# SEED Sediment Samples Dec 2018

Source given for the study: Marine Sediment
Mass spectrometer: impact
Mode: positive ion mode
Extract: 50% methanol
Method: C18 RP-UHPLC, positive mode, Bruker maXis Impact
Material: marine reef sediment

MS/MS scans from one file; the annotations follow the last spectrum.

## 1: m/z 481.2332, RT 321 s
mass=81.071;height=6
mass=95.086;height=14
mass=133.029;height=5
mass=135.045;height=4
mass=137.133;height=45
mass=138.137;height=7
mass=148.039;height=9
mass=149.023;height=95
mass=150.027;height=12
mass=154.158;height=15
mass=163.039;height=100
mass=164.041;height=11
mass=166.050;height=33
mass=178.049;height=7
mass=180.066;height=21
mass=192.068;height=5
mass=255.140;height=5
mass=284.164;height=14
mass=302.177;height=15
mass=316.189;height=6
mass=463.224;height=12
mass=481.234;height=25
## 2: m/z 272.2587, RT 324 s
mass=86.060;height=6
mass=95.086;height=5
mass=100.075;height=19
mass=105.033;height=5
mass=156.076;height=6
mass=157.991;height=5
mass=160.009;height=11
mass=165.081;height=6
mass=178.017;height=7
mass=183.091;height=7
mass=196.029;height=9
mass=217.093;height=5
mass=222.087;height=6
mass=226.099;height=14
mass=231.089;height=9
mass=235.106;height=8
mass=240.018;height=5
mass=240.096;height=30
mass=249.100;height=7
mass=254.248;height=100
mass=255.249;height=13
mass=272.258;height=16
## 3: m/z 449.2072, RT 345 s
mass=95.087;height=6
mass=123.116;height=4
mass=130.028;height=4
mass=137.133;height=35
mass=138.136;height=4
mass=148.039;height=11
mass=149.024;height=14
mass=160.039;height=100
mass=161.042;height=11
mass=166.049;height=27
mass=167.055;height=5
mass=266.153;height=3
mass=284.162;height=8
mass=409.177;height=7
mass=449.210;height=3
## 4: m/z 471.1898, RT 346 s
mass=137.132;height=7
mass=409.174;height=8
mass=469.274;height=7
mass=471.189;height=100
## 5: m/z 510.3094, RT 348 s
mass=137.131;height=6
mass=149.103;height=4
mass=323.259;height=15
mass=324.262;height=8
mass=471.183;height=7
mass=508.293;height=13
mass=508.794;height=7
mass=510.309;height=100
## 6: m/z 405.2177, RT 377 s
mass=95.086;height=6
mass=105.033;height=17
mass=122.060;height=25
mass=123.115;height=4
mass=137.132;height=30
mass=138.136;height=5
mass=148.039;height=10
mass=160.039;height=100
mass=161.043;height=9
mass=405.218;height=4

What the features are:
1 (481.2332): C27H33N2O6+; most likely C27H32N2O6 as [M+H]+. No structure assigned.
Peak assignments: 81.071 C6H9+; 95.086 C7H11+; 133.029 C8H5O2+; 137.133 C10H17+; 148.039 C8H6NO2+; 149.023 C8H5O3+; 154.158 C10H20N+; 163.039 C9H7O3+; 166.050 C8H8NO3+; 178.049 C9H8NO3+; 180.066 C9H10NO3+; 284.164 C18H22NO2+; 302.177 C21H22N2+•; 316.189 C19H26NO3+; 481.234 C27H33N2O6+ (precursor)
2 (272.2587): Ion formula C16H34NO2+; adduct and structure open.
Peak assignments: 95.086 C7H11+; 254.248 C16H32NO+; 272.258 C16H34NO2+ (precursor)
3 (449.2072): C26H29N2O5+; most likely C26H28N2O5 as [M+H]+. No structure assigned.
Peak assignments: 123.116 C9H15+; 137.133 C10H17+; 148.039 C8H6NO2+; 149.024 C8H5O3+; 160.039 C9H6NO2+; 166.049 C8H8NO3+; 449.210 C26H29N2O5+ (precursor)
4 (471.1898): C26H28N2NaO5+; most likely C26H28N2O5 as [M+Na]+. No structure assigned. This ion alone may not settle the call.
Peak assignments: 137.132 C10H17+; 471.189 C26H28N2NaO5+ (precursor)
5 (510.3094): No confident match or formula.
6 (405.2177): C25H29N2O3+; most likely C25H28N2O3 as [M+H]+. No structure assigned.
Peak assignments: 95.086 C7H11+; 105.033 C7H5O+; 122.060 C7H8NO+; 137.132 C10H17+; 148.039 C8H6NO2+; 160.039 C9H6NO2+; 405.218 C25H29N2O3+ (precursor)
